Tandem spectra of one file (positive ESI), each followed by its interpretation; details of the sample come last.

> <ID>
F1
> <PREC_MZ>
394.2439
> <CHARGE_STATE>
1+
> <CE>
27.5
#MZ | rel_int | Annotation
55.055 | 0.07 | C4H7+
57.071 | 0.05 | C4H9+
67.055 | 0.20 | C5H7+
69.071 | 0.09 | C5H9+
71.050 | 0.03 | 
79.055 | 0.05 | C6H7+
81.071 | 0.46 | C6H9+
83.086 | 0.04 | C6H11+
85.029 | 0.08 | C4H5O2+
91.055 | 0.03 | 
93.070 | 0.05 | C7H9+
95.086 | 0.37 | C7H11+
97.102 | 0.03 | 
105.070 | 0.05 | C8H9+
109.101 | 0.06 | C8H13+
119.086 | 0.06 | C9H11+
123.081 | 0.03 | 
133.101 | 0.03 | 
135.117 | 0.11 | C10H15+
137.096 | 0.04 | 
137.133 | 0.88 | C10H17+
138.136 | 0.03 | 
161.133 | 0.16 | C12H17+
179.143 | 0.17 | C12H19O+
197.154 | 0.10 | C12H21O2+
215.164 | 1.00 | C12H23O3+
216.167 | 0.06 | 
247.118 | 0.03 | 
-> C18H36NO8+; most likely C18H32O8 as [M+NH4]+. No structure assigned. Estimated probability 1.00.

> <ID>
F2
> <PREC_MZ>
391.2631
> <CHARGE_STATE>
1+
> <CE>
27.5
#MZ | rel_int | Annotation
79.055 | 0.22 | C6H7+
81.071 | 0.33 | C6H9+
91.055 | 0.38 | C7H7+
93.070 | 0.36 | C7H9+
95.050 | 0.40 | C6H7O+
95.086 | 0.23 | C7H11+
105.070 | 0.68 | C8H9+
107.086 | 0.27 | C8H11+
117.070 | 0.15 | C9H9+
119.086 | 0.52 | C9H11+
121.101 | 0.22 | C9H13+
131.086 | 0.22 | C10H11+
133.101 | 0.17 | C10H13+
142.078 | 0.17 | C11H10+•
143.085 | 0.34 | C11H11+
145.101 | 0.44 | C11H13+
157.101 | 0.36 | C12H13+
169.101 | 0.22 | C13H13+
171.117 | 0.16 | C13H15+
181.101 | 0.18 | C14H13+
183.117 | 0.18 | C14H15+
193.101 | 0.19 | C15H13+
195.117 | 0.16 | C15H15+
197.132 | 0.16 | C15H17+
207.117 | 0.18 | C16H15+
209.132 | 0.16 | C16H17+
373.251 | 0.16 | C27H33O+ (H2O lost)
391.263 | 1.00 | C27H35O2+ precursor
-> Formula only (level 4): ion C27H35O2+; adduct uncertain.

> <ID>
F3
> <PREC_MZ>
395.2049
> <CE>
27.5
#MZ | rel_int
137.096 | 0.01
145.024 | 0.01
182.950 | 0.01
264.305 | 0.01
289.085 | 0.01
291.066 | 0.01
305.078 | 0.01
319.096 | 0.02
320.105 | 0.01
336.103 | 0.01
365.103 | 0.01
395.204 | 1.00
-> No confident match or formula.

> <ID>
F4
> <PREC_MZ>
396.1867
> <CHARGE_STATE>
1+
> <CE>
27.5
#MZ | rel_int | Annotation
55.055 | 0.04 | C4H7+
69.034 | 0.02 | 
79.055 | 0.04 | 
83.050 | 0.02 | 
85.029 | 0.04 | 
91.055 | 0.02 | 
93.070 | 0.03 | 
97.065 | 0.07 | C6H9O+
107.086 | 0.34 | C8H11+
117.070 | 0.03 | 
127.039 | 0.02 | 
130.065 | 0.02 | 
135.080 | 1.00 | C9H11O+
136.084 | 0.03 | 
153.091 | 0.17 | C9H13O2+
163.075 | 0.20 | C10H11O2+
181.086 | 0.07 | C10H13O3+
199.097 | 0.37 | C10H15O4+
-> C16H30NO10+; most likely C16H26O10 as [M+NH4]+. No structure assigned. Estimated probability 0.97.

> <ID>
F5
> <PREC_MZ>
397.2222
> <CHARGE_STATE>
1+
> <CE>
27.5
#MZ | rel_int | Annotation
55.055 | 0.16 | C4H7+
61.029 | 0.05 | C2H5O2+
69.034 | 0.16 | C4H5O+
81.034 | 0.06 | C5H5O+
81.071 | 0.09 | C6H9+
85.029 | 0.33 | C4H5O2+
85.065 | 0.05 | C5H9O+
91.055 | 0.04 | 
93.071 | 0.04 | C7H9+
97.029 | 0.12 | C5H5O2+
105.070 | 0.09 | C8H9+
107.086 | 0.05 | C8H11+
109.029 | 0.05 | C6H5O2+
119.086 | 0.08 | C9H11+
127.039 | 0.09 | C6H7O3+
133.101 | 0.13 | C10H13+
143.086 | 0.04 | 
145.050 | 0.06 | C6H9O4+
147.080 | 0.08 | C10H11O+
149.096 | 0.14 | C10H13O+
161.096 | 0.16 | C11H13O+
162.104 | 0.12 | C11H14O+•
163.112 | 0.07 | C11H15O+
179.106 | 0.16 | C11H15O2+
217.159 | 1.00 | C15H21O+
218.162 | 0.05 | 
235.169 | 0.05 | C15H23O2+
397.222 | 0.37 | C21H33O7+ precursor
-> Composition C21H33O7+; not identified further. Estimated probability 1.00.

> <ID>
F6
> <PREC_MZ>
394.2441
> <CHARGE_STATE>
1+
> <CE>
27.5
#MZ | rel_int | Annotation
55.055 | 0.07 | C4H7+
57.071 | 0.05 | C4H9+
67.055 | 0.22 | C5H7+
69.034 | 0.03 | 
69.071 | 0.06 | C5H9+
71.050 | 0.05 | C4H7O+
81.071 | 0.46 | C6H9+
83.086 | 0.06 | C6H11+
85.029 | 0.06 | C4H5O2+
91.055 | 0.03 | 
93.071 | 0.04 | 
95.086 | 0.32 | C7H11+
97.029 | 0.03 | 
97.102 | 0.03 | 
105.071 | 0.05 | C8H9+
109.102 | 0.05 | C8H13+
119.086 | 0.06 | C9H11+
121.102 | 0.04 | 
133.102 | 0.04 | 
135.117 | 0.09 | C10H15+
137.133 | 0.89 | C10H17+
138.136 | 0.04 | 
161.133 | 0.15 | C12H17+
165.091 | 0.05 | C10H13O2+
179.143 | 0.16 | C12H19O+
197.154 | 0.12 | C12H21O2+
215.164 | 1.00 | C12H23O3+
216.168 | 0.05 | 
-> C18H36NO8+; most likely C18H32O8 as [M+NH4]+. No structure assigned. Estimated probability 0.94.

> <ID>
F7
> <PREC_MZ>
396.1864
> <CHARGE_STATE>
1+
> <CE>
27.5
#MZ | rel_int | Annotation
55.055 | 0.05 | C4H7+
67.055 | 0.02 | 
69.034 | 0.07 | C4H5O+
79.055 | 0.05 | C6H7+
81.034 | 0.03 | 
83.050 | 0.03 | 
85.029 | 0.06 | C4H5O2+
91.055 | 0.05 | C7H7+
93.070 | 0.04 | C7H9+
95.050 | 0.03 | 
97.029 | 0.04 | C5H5O2+
97.065 | 0.08 | C6H9O+
105.070 | 0.03 | 
107.086 | 0.37 | C8H11+
117.070 | 0.02 | 
121.065 | 0.04 | C8H9O+
127.039 | 0.06 | C6H7O3+
135.080 | 1.00 | C9H11O+
136.084 | 0.03 | 
139.075 | 0.02 | 
145.050 | 0.03 | 
153.091 | 0.19 | C9H13O2+
157.086 | 0.05 | C8H13O3+
163.075 | 0.29 | C10H11O2+
181.086 | 0.20 | C10H13O3+
199.097 | 0.48 | C10H15O4+
217.107 | 0.06 | C10H17O5+
343.138 | 0.06 | C16H23O8+ (2 H2O + NH3 lost)
-> C16H30NO10+; most likely C16H26O10 as [M+NH4]+. No structure assigned. Estimated probability 0.97.

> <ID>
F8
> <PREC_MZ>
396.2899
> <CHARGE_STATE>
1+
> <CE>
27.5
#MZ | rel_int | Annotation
65.039 | 0.02 | 
67.055 | 0.02 | 
69.071 | 0.03 | 
71.086 | 0.03 | 
79.055 | 0.02 | 
81.071 | 0.04 | C6H9+
91.055 | 1.00 | C7H7+
92.058 | 0.02 | 
93.070 | 0.03 | 
95.050 | 0.05 | C6H7O+
95.086 | 0.04 | C7H11+
105.070 | 0.02 | 
106.065 | 0.14 | C7H8N+
107.086 | 0.03 | 
108.081 | 0.19 | C7H10N+
109.065 | 0.07 | C7H9O+
119.086 | 0.02 | 
131.086 | 0.02 | 
165.127 | 0.26 | C11H17O+
173.133 | 0.02 | 
191.143 | 0.03 | 
244.170 | 0.02 | 
271.206 | 0.02 | 
289.216 | 0.04 | C19H29O2+
298.216 | 0.05 | C20H28NO+ (C6H10O lost)
396.290 | 0.19 | C26H38NO2+ precursor
-> Composition C26H38NO2+; not identified further. Estimated probability 0.98.

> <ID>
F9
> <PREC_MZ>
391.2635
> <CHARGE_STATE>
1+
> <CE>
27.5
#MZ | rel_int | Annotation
67.055 | 0.27 | C5H7+
79.055 | 0.36 | C6H7+
81.071 | 0.61 | C6H9+
91.055 | 0.57 | C7H7+
93.071 | 0.64 | C7H9+
95.050 | 0.64 | C6H7O+
95.086 | 0.26 | C7H11+
105.070 | 1.00 | C8H9+
107.086 | 0.45 | C8H11+
117.070 | 0.34 | C9H9+
119.086 | 0.60 | C9H11+
121.065 | 0.23 | C8H9O+
121.101 | 0.40 | C9H13+
131.085 | 0.47 | C10H11+
133.102 | 0.23 | C10H13+
143.085 | 0.37 | C11H11+
145.101 | 0.67 | C11H13+
149.023 | 0.23 | 
157.101 | 0.64 | C12H13+
159.117 | 0.24 | C12H15+
169.101 | 0.43 | C13H13+
171.117 | 0.32 | C13H15+
173.132 | 0.23 | C13H17+
183.117 | 0.34 | C14H15+
195.117 | 0.30 | C15H15+
197.132 | 0.26 | C15H17+
209.132 | 0.39 | C16H17+
373.254 | 0.55 | C27H33O+ (H2O lost)
-> Tentative composition C27H35O2+. Estimated probability 0.81.

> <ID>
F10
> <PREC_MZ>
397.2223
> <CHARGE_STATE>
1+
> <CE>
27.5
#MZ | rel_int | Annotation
67.055 | 0.29 | C5H7+
69.034 | 0.16 | C4H5O+
69.071 | 0.24 | C5H9+
71.050 | 0.29 | C4H7O+
79.055 | 0.15 | C6H7+
81.071 | 0.42 | C6H9+
91.055 | 0.17 | C7H7+
93.070 | 0.35 | C7H9+
95.050 | 0.31 | C6H7O+
95.086 | 0.20 | C7H11+
105.070 | 0.34 | C8H9+
107.086 | 1.00 | C8H11+
109.102 | 0.51 | C8H13+
111.081 | 0.46 | C7H11O+
119.086 | 0.47 | C9H11+
121.101 | 0.26 | C9H13+
125.096 | 0.44 | C8H13O+
131.086 | 0.15 | C10H11+
133.101 | 0.18 | C10H13+
135.117 | 0.38 | C10H15+
145.101 | 0.33 | C11H13+
147.117 | 0.79 | C11H15+
153.127 | 0.39 | C10H17O+
159.117 | 0.11 | C12H15+
189.164 | 0.39 | C14H21+
217.159 | 0.37 | C15H21O+
235.169 | 0.33 | C15H23O2+
253.180 | 0.17 | C15H25O3+
-> Composition C21H33O7+; not identified further. Estimated probability 1.00.

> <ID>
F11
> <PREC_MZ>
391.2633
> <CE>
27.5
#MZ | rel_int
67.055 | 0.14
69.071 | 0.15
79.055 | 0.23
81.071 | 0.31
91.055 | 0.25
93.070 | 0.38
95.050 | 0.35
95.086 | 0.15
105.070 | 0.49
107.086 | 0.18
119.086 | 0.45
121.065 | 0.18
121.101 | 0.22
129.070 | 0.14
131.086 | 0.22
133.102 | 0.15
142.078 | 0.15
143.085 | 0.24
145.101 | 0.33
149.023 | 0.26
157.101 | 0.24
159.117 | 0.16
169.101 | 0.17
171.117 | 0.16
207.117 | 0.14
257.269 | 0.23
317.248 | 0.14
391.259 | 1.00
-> Not annotated.

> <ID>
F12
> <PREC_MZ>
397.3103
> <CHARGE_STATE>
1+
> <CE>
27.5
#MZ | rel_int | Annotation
67.055 | 0.23 | C5H7+
69.071 | 0.64 | C5H9+
81.071 | 0.45 | C6H9+
91.055 | 0.18 | C7H7+
93.070 | 0.25 | C7H9+
95.086 | 0.40 | C7H11+
105.070 | 0.29 | C8H9+
107.086 | 0.27 | C8H11+
109.102 | 0.60 | C8H13+
119.086 | 0.23 | C9H11+
121.065 | 0.20 | C8H9O+
121.101 | 0.19 | C9H13+
125.096 | 0.24 | C8H13O+
131.086 | 0.18 | C10H11+
133.101 | 0.16 | C10H13+
137.096 | 0.19 | C9H13O+
143.086 | 0.14 | C11H11+
145.101 | 0.19 | C11H13+
159.117 | 0.15 | C12H15+
171.117 | 0.14 | C13H15+
173.133 | 0.15 | C13H17+
185.133 | 0.18 | C14H17+
215.143 | 0.19 | C15H19O+
227.143 | 0.35 | C16H19O+
255.211 | 0.15 | C19H27+
361.289 | 0.20 | C27H37+ (2 H2O lost)
379.300 | 0.72 | C27H39O+ (H2O lost)
397.310 | 1.00 | C27H41O2+ precursor
-> Composition C27H41O2+; not identified further. Class: Steroids and steroid derivatives. Estimated probability 1.00.

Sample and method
Organism listed for the study: Bergenia purpurascens
Instrument: Q Exactive
Data set: Reference metabolome of Bergenia purpurascens, several tissues, redundant spectra removed
